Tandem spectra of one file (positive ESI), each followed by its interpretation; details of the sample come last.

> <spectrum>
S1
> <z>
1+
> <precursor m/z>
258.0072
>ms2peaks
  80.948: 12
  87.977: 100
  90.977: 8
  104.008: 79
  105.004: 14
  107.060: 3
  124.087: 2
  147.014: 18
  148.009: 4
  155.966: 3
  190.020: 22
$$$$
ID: Unassigned. Observed at 7.1 min.

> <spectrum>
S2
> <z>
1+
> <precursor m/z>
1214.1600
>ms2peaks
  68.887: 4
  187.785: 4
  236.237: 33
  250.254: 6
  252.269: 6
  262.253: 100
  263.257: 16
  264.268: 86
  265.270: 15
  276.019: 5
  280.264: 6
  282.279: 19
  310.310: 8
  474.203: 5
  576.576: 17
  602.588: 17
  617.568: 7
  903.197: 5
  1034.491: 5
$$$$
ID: No confident match or formula. Observed at 7.1 min.

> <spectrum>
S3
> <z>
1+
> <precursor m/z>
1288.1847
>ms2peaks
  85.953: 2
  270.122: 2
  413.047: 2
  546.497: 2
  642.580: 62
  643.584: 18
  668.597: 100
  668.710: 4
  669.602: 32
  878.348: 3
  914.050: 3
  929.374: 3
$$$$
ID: Unassigned. Observed at 7.1 min.

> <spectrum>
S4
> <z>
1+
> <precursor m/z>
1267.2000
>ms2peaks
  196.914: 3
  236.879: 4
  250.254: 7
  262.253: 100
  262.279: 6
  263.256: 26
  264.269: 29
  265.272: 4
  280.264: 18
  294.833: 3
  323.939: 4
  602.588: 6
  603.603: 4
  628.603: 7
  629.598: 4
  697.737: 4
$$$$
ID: Unknown. Observed at 7.1 min.

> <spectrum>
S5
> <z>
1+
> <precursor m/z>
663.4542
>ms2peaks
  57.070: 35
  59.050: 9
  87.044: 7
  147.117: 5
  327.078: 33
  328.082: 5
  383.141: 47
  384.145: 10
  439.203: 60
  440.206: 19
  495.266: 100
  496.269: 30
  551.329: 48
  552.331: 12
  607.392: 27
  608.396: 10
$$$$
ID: C42H63O4P, seen as [M+H]+. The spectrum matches Tris(2,4-di-tert-butylphenyl)phosphate, CC(C)(C)c1cc(C(C)(C)C)ccc1OP(=O)(Oc1ccc(C(C)(C)C)cc1C(C)(C)C)Oc1ccc(C(C)(C)C)cc1C(C)(C)C (MSI level 2). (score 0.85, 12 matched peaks). Observed at 7.2 min.
Fragment ions: 327.078 C18H16O4P+; 383.141 C22H24O4P+; 439.203 C26H32O4P+; 495.266 C30H40O4P+; 551.329 C34H48O4P+; 607.392 C38H56O4P+ loss of C4H8

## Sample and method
Species: Homo sapiens
MS platform: Q Exactive
Time: day 7
Extract: ethanol-water (9:1)
Method: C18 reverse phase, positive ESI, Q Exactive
Material: feces
Tags: SEED, untargeted metabolomics, fecal
